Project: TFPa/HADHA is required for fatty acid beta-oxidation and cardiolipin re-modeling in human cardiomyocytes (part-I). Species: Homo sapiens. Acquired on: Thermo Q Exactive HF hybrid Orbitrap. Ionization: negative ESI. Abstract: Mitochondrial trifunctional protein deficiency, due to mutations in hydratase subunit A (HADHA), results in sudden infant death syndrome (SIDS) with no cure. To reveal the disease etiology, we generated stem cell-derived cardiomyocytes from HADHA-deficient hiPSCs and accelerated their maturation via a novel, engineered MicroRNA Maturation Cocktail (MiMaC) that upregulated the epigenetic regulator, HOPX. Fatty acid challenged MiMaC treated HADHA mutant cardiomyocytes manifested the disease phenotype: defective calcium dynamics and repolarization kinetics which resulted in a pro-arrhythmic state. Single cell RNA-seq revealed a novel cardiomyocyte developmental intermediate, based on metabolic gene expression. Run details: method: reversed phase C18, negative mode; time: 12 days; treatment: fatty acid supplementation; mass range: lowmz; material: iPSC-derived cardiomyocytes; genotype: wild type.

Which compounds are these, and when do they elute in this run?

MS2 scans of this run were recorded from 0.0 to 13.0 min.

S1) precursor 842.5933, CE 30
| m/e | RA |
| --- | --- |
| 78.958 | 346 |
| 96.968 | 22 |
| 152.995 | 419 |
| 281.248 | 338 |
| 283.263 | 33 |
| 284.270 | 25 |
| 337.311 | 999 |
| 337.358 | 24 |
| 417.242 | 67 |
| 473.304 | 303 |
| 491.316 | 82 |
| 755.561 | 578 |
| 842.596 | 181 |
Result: [M-H]- of PS 18:1_22:1, C46H86NO10P (rule-based lipid annotation). Eluted at 5.6 min.
Annotated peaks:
- 152.995: C3H6O5P-
- 281.248: C18H33O2-
- 337.311: C22H41O2-
- 417.242: C28H33O3-
- 473.304: C25H46O6P-
- 755.561: C43H80O8P- loss of C3H5NO2
- 842.596: C46H85NO10P- precursor

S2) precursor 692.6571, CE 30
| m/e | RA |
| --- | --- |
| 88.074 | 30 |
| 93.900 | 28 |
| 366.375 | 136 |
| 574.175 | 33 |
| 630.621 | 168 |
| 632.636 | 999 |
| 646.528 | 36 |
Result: Ion formula probably C44H86NO4-. Estimated probability 0.58. Eluted at 8.2 min.
Annotated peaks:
- 366.375: C24H48NO-
- 630.621: C42H80NO2- loss of C2H6O2
- 632.636: C42H82NO2- loss of C2H4O2

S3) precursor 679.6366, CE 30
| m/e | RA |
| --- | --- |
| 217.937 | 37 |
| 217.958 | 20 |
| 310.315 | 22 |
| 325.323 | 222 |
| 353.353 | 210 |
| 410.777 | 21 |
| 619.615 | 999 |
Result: The ion is C42H83N2O4-. Estimated probability 0.98. Eluted at 7.7 min.
Annotated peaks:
- 325.323: C20H41N2O-
- 353.353: C22H45N2O-
- 619.615: C40H79N2O2- loss of C2H4O2

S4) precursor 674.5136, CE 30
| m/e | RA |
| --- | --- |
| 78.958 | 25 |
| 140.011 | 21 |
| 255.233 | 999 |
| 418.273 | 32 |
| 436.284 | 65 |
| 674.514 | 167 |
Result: The ion is C37H73NO7P-. Likely class: Glycerophospholipids. Estimated probability 0.95. Eluted at 5.8 min.
Annotated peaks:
- 255.233: C16H31O2-
- 436.284: C21H43NO6P-
- 674.514: C37H73NO7P- precursor

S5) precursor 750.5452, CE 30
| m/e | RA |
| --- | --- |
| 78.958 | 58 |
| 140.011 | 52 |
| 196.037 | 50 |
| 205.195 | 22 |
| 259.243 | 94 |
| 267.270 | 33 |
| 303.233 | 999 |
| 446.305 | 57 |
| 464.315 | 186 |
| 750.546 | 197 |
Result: The ion is C43H77NO7P-. Likely class: Glycerophospholipids. Estimated probability 1.00. Eluted at 5.9 min.
Annotated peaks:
- 196.037: C5H11NO5P-
- 259.243: C19H31-
- 303.233: C20H31O2-
- 464.315: C23H47NO6P-
- 750.546: C43H77NO7P- precursor

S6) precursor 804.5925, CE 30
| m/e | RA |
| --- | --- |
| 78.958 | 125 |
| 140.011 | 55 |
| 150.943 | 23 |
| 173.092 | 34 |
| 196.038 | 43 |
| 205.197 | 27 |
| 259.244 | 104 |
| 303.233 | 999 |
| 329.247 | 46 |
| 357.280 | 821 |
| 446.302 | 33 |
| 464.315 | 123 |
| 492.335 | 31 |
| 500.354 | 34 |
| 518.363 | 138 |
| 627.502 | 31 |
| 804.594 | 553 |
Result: Ion C47H83NO7P-, likely [M-H]- of C47H84NO7P; structure open. Estimated probability 0.99. Eluted at 6.5 min.
Annotated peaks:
- 196.038: C5H11NO5P-
- 259.244: C19H31-
- 303.233: C20H31O2-
- 357.280: C24H37O2-
- 464.315: C23H47NO6P-
- 518.363: C27H53NO6P-
- 804.594: C47H83NO7P- precursor

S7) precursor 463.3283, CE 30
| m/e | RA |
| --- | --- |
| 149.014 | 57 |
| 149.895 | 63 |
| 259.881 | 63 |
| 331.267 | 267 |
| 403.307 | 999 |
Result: The ion is C24H47O8-. Likely class: Fatty Acyls. Estimated probability 0.92. Eluted at 11.1 min.
Annotated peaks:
- 403.307: C22H43O6- loss of C2H4O2
Chance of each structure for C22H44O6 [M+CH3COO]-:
- 2-hexadecoxy-6-(hydroxymethyl)oxane-3,4,5-triol, CCCCCCCCCCCCCCCCOC1OC(CO)C(O)C(O)C1O, p=0.22
- something else, p=0.78

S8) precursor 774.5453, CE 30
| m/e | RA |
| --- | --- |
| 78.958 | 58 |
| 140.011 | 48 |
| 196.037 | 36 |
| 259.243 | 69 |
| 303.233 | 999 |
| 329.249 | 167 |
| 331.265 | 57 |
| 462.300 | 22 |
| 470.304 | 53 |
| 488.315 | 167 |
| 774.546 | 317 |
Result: Ion C45H77NO7P-, likely [M-H]- of C45H78NO7P; structure open. Likely class: Glycerophospholipids. Estimated probability 0.99. Eluted at 5.4 min.
Annotated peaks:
- 140.011: C2H7NO4P-
- 259.243: C19H31-
- 303.233: C20H31O2-
- 329.249: C22H33O2-
- 331.265: C22H35O2-
- 470.304: C25H45NO5P-
- 488.315: C25H47NO6P-
- 774.546: C45H77NO7P- precursor

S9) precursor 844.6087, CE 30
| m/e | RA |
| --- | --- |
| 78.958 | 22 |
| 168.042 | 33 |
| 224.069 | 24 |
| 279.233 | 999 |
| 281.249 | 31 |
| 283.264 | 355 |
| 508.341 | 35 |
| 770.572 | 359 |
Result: phosphatidylcholine; PC 18:0_18:2; C44H84NO8P; [M+CH3COO]-. Chain lengths come from the fragments; sn-positions and double-bond positions are open. Eluted at 5.5 min.
Annotated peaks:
- 279.233: C18H31O2-
- 283.264: C18H35O2-
- 770.572: C43H81NO8P- loss of C3H6O2

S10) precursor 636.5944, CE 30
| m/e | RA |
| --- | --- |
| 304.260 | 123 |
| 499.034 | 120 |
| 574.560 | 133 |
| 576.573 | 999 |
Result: The ion is C40H78NO4-. Estimated probability 0.91. Eluted at 6.9 min.
Annotated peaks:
- 576.573: C38H74NO2- loss of C2H4O2

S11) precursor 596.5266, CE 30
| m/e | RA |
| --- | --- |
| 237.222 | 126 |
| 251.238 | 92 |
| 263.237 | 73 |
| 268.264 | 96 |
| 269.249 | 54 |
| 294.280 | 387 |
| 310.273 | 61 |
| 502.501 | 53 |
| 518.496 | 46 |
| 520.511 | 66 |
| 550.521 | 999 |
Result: The ion is C36H70NO5-. Likely class: Sphingolipids. Estimated probability 1.00. Eluted at 5.8 min.
Annotated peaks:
- 237.222: C16H29O-
- 251.238: C17H31O-
- 263.237: C18H31O-
- 268.264: C17H34NO-
- 269.249: C17H33O2-
- 294.280: C19H36NO-
- 502.501: C34H64NO- loss of C2H6O4
- 550.521: C35H68NO3- loss of CH2O2

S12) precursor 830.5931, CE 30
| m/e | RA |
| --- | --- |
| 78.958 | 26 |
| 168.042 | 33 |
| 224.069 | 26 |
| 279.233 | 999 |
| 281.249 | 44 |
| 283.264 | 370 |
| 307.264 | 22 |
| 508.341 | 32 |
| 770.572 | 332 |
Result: Level 3: PC 18:0_18:2 | C44H84NO8P | [M+HCOO]-. Eluted at 5.5 min.
Annotated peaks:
- 279.233: C18H31O2-
- 281.249: C18H33O2-
- 283.264: C18H35O2-
- 770.572: C43H81NO8P- loss of C2H4O2

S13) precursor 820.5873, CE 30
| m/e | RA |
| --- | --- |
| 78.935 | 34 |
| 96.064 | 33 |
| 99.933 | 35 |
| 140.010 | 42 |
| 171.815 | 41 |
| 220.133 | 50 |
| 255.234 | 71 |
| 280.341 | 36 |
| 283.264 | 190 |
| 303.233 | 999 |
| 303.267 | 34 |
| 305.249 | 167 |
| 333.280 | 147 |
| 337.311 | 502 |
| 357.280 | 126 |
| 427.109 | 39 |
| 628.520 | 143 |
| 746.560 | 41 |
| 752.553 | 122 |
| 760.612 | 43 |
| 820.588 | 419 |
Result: Ion C47H83NO8P-, likely [M-H]- of C47H84NO8P; structure open. Likely class: Glycerophospholipids. Estimated probability 0.95. Eluted at 6.2 min.
Annotated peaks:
- 220.133: C13H18NO2-
- 283.264: C18H35O2-
- 303.233: C20H31O2-
- 305.249: C20H33O2-
- 333.280: C22H37O2-
- 337.311: C22H41O2-
- 357.280: C24H37O2-
- 820.588: C47H83NO8P- precursor

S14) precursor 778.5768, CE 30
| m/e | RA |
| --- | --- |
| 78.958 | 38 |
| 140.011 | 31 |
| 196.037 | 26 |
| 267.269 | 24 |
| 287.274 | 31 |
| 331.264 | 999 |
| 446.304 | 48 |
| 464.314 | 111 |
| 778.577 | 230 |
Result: The ion is C45H81NO7P-. Likely class: Glycerophospholipids. Estimated probability 1.00. Eluted at 6.3 min.
Annotated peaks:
- 331.264: C22H35O2-
- 446.304: C23H45NO5P-
- 464.314: C23H47NO6P-
- 778.577: C45H81NO7P- precursor

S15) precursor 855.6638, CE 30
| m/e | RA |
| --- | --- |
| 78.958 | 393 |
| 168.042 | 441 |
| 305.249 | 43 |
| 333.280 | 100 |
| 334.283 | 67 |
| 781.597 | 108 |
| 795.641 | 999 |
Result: SM 42:3;O2, C47H91N2O6P, [M+HCOO]-; sphingomyelin by its class-specific fragments. Only the total of carbons and double bonds is known. Eluted at 6.0 min.
Annotated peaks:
- 168.042: C4H11NO4P-
- 305.249: C20H33O2-
- 333.280: C22H37O2-
- 781.597: C45H84NO7P-•
